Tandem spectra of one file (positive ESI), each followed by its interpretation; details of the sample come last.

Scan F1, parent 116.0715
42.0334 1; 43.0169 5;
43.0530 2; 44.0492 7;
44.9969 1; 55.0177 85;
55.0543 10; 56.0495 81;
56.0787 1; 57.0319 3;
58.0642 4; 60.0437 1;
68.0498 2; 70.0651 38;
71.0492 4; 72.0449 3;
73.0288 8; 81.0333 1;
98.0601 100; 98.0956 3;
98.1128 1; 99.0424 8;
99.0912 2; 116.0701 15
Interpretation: Ion formula C5H10NO2+; adduct and structure open. tR 1105 s.
Assigned peaks: 43.0169 C2H3O+ (loss of C3H7NO); 44.0492 C2H6N+ (loss of C3H4O2); 55.0177 C3H3O+ (loss of C2H7NO); 55.0543 C4H7+ (loss of CH3NO2); 56.0495 C3H6N+ (loss of C2H4O2); 70.0651 C4H8N+ (loss of CH2O2); 73.0288 C3H5O2+ (loss of C2H5N); 98.0601 C5H8NO+ (loss of H2O); 116.0701 C5H10NO2+ (precursor)

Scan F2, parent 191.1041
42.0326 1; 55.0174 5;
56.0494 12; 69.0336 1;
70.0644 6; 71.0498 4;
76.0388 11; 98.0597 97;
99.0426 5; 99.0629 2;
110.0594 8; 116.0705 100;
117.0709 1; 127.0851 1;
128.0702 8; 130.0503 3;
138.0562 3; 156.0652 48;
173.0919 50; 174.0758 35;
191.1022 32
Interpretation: Ion C7H15N2O4+, likely [M+H]+ of C7H14N2O4; structure open. tR 1112 s.
Assigned peaks: 55.0174 C3H3O+ (loss of C4H12N2O3); 56.0494 C3H6N+ (loss of C4H9NO4); 70.0644 C4H8N+ (loss of C3H7NO4); 76.0388 C2H6NO2+ (loss of C5H9NO2); 98.0597 C5H8NO+ (loss of C2H7NO3); 110.0594 C6H8NO+ (loss of CH7NO3); 116.0705 C5H10NO2+ (loss of C2H5NO2); 128.0702 C6H10NO2+ (loss of CH5NO2); 156.0652 C7H10NO3+ (loss of H2O + NH3); 173.0919 C7H13N2O3+ (loss of H2O); 174.0758 C7H12NO4+ (loss of NH3); 191.1022 C7H15N2O4+ (precursor)
Candidates for C7H14N2O4 [M+H]+, with the chance of each: NCC(O)CCC(=O)NCC(=O)O (in silico) 0.11; none of these 0.89

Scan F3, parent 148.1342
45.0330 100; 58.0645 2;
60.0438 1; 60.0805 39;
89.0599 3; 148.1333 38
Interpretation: Ion C7H18NO2+, likely [M]+ of C7H18NO2; structure open. Likely class: Organonitrogen compounds. tR 1153 s.
Assigned peaks: 45.0330 C2H5O+ (loss of C5H13NO); 60.0805 C3H10N+ (loss of C4H8O2); 148.1333 C7H18NO2+ (precursor)
Candidates for C7H18NO2 [M]+, with the chance of each: 2-(2-hydroxyethoxy)ethyl-trimethylazanium, C[N+](C)(C)CCOCCO 0.14; 2-(methoxymethoxy)ethyl-trimethylazanium, COCOCC[N+](C)(C)C 0.10; none of these 0.76

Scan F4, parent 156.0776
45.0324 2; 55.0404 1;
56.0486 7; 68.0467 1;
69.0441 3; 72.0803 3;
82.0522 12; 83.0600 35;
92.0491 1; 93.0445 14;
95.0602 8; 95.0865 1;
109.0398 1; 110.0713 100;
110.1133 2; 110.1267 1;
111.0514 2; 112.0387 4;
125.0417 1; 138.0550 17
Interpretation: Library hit: histidine; C6H9N3O2; [M+H]+; NC(Cc1c[nH]cn1)C(=O)O. No standard was run, so an isomer is possible. tR 1178 s.
Assigned peaks: 56.0486 C3H6N+ (loss of C3H4N2O2); 83.0600 C4H7N2+ (loss of C2H3NO2); 93.0445 C5H5N2+ (loss of CH5NO2); 95.0602 C5H7N2+ (loss of CH3NO2); 110.0713 C5H8N3+ histidine immonium

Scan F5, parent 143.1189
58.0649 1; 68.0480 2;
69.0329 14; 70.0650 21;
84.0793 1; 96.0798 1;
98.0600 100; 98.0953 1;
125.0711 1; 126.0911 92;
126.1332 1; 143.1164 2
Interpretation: Ion formula C7H15N2O+; adduct and structure open. Likely class: Pyrrolidines. tR 1203 s.
Assigned peaks: 69.0329 C4H5O+ (loss of C3H10N2); 70.0650 C4H8N+ (loss of C3H7NO); 98.0600 C5H8NO+ (loss of C2H7N); 126.0911 C7H12NO+ (loss of NH3); 143.1164 C7H15N2O+ (precursor)

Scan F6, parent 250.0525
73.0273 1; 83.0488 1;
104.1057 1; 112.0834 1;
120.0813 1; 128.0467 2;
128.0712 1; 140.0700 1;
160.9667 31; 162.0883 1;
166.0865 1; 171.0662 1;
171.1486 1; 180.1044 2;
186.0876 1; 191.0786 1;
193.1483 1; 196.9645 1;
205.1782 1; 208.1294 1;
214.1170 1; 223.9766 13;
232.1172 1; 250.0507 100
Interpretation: Ion formula C7H17KNO4S+; adduct and structure open. Another ion of the same compound would help confirm this. tR 1246 s.
Assigned peaks: 83.0488 C5H7O+ (loss of C2H10KNO3S); 128.0467 C4H11KNO+ (loss of C3H6O3S); 160.9667 C3H6KO3S+ (loss of C4H11NO); 250.0507 C7H17KNO4S+ (precursor)

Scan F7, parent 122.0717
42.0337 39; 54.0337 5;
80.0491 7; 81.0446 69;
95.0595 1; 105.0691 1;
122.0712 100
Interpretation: Ion formula C6H8N3+; adduct and structure open. tR 1349 s.
Assigned peaks: 42.0337 C2H4N+ (loss of C4H4N2); 54.0337 C3H4N+ (loss of C3H4N2); 80.0491 C5H6N+ (loss of CH2N2); 81.0446 C4H5N2+ (loss of C2H3N); 122.0712 C6H8N3+ (precursor)

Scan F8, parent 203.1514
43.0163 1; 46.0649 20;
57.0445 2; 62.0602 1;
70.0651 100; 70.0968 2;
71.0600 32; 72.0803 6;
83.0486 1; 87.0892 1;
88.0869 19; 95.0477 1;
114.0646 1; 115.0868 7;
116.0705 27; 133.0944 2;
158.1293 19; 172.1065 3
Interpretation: Ion C8H19N4O2+, likely [M+H]+ of C8H18N4O2; structure open. tR 1380 s.
Assigned peaks: 46.0649 C2H8N+ (loss of C6H11N3O2); 70.0651 C4H8N+ (loss of C4H11N3O2); 71.0600 C3H7N2+ (loss of C5H12N2O2); 72.0803 C4H10N+ (loss of C4H9N3O2); 88.0869 C3H10N3+ (loss of C5H9NO2); 115.0868 C5H11N2O+ (loss of C3H8N2O); 116.0705 C5H10NO2+ (loss of C3H9N3); 158.1293 C7H16N3O+ (loss of CH3NO)

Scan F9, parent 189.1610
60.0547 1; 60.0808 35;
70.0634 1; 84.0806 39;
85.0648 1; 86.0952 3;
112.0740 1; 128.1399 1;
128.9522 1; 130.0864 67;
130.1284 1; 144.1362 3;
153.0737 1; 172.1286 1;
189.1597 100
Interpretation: Ion formula C9H21N2O2+; adduct and structure open. tR 1414 s.
Assigned peaks: 60.0808 C3H10N+ (loss of C6H11NO2); 84.0806 C5H10N+ (loss of C4H11NO2); 130.0864 C6H12NO2+ (loss of C3H9N); 189.1597 C9H21N2O2+ (precursor)

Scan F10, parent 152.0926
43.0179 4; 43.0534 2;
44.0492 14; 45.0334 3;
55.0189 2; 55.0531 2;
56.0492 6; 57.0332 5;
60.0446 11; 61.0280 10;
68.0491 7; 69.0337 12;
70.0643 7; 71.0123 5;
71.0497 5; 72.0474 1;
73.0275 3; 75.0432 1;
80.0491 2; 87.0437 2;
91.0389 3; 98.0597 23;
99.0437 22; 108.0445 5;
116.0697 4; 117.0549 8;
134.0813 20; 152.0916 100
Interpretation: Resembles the [M+H]+ spectrum of Kanosamine (NC(C(O)C=O)C(O)C(O)CO, m/z 180.0866); the precursor differs by -CO. Ion C5H14NO4+, neutral C5H13NO4. The formula is firmer than the structure. tR 1453 s.
Assigned peaks: 44.0492 C2H6N+ (loss of C3H8O4); 45.0334 C2H5O+ (loss of C3H9NO3); 56.0492 C3H6N+ (loss of C2H8O4); 57.0332 C3H5O+ (loss of C2H9NO3); 60.0446 C2H6NO+ (loss of C3H8O3); 61.0280 C2H5O2+ (loss of C3H9NO2); 68.0491 C4H6N+ (loss of CH8O4); 69.0337 C4H5O+ (loss of CH9NO3); 70.0643 C4H8N+ (loss of CH6O4); 71.0497 C4H7O+ (loss of CH7NO3); 73.0275 C3H5O2+ (loss of C2H9NO2); 75.0432 C3H7O2+ (loss of C2H7NO2); 80.0491 C5H6N+ (loss of H8O4); 87.0437 C4H7O2+ (loss of CH7NO2); 98.0597 C5H8NO+ (loss of 3 H2O); 99.0437 C5H7O2+ (loss of 2 H2O + NH3); 116.0697 C5H10NO2+ (loss of 2 H2O); 117.0549 C5H9O3+ (loss of H2O + NH3); 134.0813 C5H12NO3+ (loss of H2O); 152.0916 C5H14NO4+ (precursor)

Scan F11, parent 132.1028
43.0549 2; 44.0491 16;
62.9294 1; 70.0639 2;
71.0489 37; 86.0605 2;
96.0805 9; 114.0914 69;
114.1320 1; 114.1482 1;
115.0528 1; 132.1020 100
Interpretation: Ion C6H14NO2+, likely [M+H]+ of C6H13NO2; structure open. tR 1458 s.
Assigned peaks: 44.0491 C2H6N+ (loss of C4H8O2); 71.0489 C4H7O+ (loss of C2H7NO); 96.0805 C6H10N+ (loss of 2 H2O); 114.0914 C6H12NO+ (loss of H2O); 132.1020 C6H14NO2+ (precursor)
Candidates for C6H13NO2 [M+H]+, with the chance of each: 2-methylpiperidine-3,4-diol, CC1NCCC(O)C1O 0.10; 1-methylpiperidine-3,4-diol, CN1CCC(O)C(O)C1 0.05; 1,3-dimethylpyrrolidine-3,4-diol, CN1CC(O)C(C)(O)C1 0.03; none of these 0.82

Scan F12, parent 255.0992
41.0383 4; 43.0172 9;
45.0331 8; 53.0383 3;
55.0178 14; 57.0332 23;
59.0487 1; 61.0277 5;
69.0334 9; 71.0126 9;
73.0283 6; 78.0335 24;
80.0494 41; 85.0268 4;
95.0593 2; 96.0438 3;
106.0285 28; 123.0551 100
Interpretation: [M]+ of Nicotinamide riboside (C11H15N2O5); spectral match. NC(=O)c1ccc[n+](C2OC(CO)C(O)C2O)c1 Isomers are not excluded. tR 1511 s.
Assigned peaks: 53.0383 C4H5+; 55.0178 C3H3O+; 57.0332 C3H5O+ (loss of C8H10N2O4); 61.0277 C2H5O2+ (loss of C9H10N2O3); 69.0334 C4H5O+ (loss of C7H10N2O4); 71.0126 C3H3O2+ (loss of C8H12N2O3); 73.0283 C3H5O2+ (loss of C8H10N2O3); 78.0335 C5H4N+ (loss of C6H11NO5); 80.0494 C5H6N+ (loss of C6H9NO5); 96.0438 C5H6NO+ (loss of C6H9NO4); 106.0285 C6H4NO+ (loss of C5H11NO4); 123.0551 C6H7N2O+ (loss of C5H8O4)

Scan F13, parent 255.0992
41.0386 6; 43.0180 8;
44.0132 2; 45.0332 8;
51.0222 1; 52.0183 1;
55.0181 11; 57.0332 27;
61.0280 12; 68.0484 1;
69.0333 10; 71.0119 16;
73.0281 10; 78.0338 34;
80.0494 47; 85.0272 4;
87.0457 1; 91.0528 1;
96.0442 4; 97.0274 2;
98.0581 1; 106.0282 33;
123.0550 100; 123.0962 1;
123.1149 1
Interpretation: [M]+, C11H15N2O5, NC(=O)c1ccc[n+](C2OC(CO)C(O)C2O)c1, Nicotinamide riboside [level 2] Stereochemistry is not determined. tR 1539 s.
Assigned peaks: 55.0181 C3H3O+; 57.0332 C3H5O+ (loss of C8H10N2O4); 61.0280 C2H5O2+ (loss of C9H10N2O3); 69.0333 C4H5O+ (loss of C7H10N2O4); 71.0119 C3H3O2+ (loss of C8H12N2O3); 73.0281 C3H5O2+ (loss of C8H10N2O3); 78.0338 C5H4N+ (loss of C6H11NO5); 80.0494 C5H6N+ (loss of C6H9NO5); 96.0442 C5H6NO+ (loss of C6H9NO4); 106.0282 C6H4NO+ (loss of C5H11NO4); 123.0550 C6H7N2O+ (loss of C5H8O4)

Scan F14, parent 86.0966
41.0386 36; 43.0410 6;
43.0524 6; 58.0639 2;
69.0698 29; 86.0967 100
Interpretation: Ion formula C5H12N+; adduct and structure open. tR 1585 s.
Assigned peaks: 41.0386 C3H5+ (loss of C2H7N); 69.0698 C5H9+ (loss of NH3); 86.0967 C5H12N+ (precursor)

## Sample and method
Species: Mus musculus
MS platform: Agilent 6545 series quadrupole
Time: day 5
Strain: C57BL/6
Mouse group: B
Material: feces
Data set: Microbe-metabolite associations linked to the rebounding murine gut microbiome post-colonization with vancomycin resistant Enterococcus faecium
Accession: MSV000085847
